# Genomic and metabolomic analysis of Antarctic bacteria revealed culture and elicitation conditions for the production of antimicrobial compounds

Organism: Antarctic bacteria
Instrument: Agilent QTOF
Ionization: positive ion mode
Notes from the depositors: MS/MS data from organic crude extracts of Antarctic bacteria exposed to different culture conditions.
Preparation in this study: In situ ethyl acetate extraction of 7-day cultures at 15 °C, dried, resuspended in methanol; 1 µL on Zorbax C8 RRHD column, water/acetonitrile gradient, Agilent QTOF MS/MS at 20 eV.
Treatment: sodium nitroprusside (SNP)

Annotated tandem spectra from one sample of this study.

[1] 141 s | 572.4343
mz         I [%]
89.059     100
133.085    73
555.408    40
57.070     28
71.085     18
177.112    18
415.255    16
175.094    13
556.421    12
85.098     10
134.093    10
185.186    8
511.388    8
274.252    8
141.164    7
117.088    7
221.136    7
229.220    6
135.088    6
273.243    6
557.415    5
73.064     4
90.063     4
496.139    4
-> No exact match. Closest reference: Polidocanol, CCCCCCCCCCCCOCCOCCOCCOCCOCCOCCOCCOCCOCCO ([M+NH4]+ 600.4681), shifted by -28.0313 (-C2H4). (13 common, 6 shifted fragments) That gives C28H58O10 ([M+NH4]+). The scaffold is a hypothesis.
Peaks: 57.070 = C4H9+ | 71.085 = C5H11+ | 73.064 = C4H9O+ | 89.059 = C4H9O2+ | 133.085 = C6H13O3+ | 141.164 = C10H21+ | 175.094 = C8H15O4+ | 177.112 = C8H17O4+ | 221.136 = C10H21O5+ | 273.243 = C16H33O3+ | 415.255 = C18H39O10+ | 555.408 = C28H59O10+ loss of NH3

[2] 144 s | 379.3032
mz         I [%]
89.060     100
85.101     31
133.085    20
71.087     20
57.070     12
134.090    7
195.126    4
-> Level 3: related to the [M+H]+ ion of Laureth-5, CCCCCCCCCCCCOCCOCCOCCOCCOCCO, with -C2H4 (-28.0313 Da). (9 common, 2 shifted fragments) Likely C20H42O6, observed as [M+H]+. Likely change: C2H4 fewer (chain two carbons shorter). The scaffold is a hypothesis.
Peaks: 57.070 = C4H9+ | 85.101 = C6H13+ | 89.060 = C4H9O2+ | 133.085 = C6H13O3+

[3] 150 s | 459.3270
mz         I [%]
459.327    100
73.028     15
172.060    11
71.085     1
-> Likely formula C23H48O7 ([M+Na]+, ion C23H48NaO7+). Likely class: Organooxygen compounds. Another ion of the same compound would help confirm this.
Peaks: 71.085 = C5H11+ | 73.028 = C3H5O2+ | 459.327 = precursor

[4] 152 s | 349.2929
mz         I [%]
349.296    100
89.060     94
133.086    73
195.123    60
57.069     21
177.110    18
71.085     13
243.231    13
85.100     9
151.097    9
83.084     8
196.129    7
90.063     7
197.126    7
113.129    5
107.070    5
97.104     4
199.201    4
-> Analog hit: 3,6,9,12-Tetraoxatetracosan-1-ol | CCCCCCCCCCCCOCCOCCOCCOCCO | [M+H]+ | delta -14.0157 | -CH2. (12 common, 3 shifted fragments) That gives C19H40O5 ([M+H]+). Reads as one CH2 fewer (demethylated form or lower homolog). The link is tentative.
Peaks: 57.069 = C4H9+ | 71.085 = C5H11+ | 83.084 = C6H11+ | 85.100 = C6H13+ | 107.070 = C4H11O3+ | 151.097 = C6H15O4+ | 195.123 = C8H19O5+ | 243.231 = C15H31O2+ | 349.296 = precursor
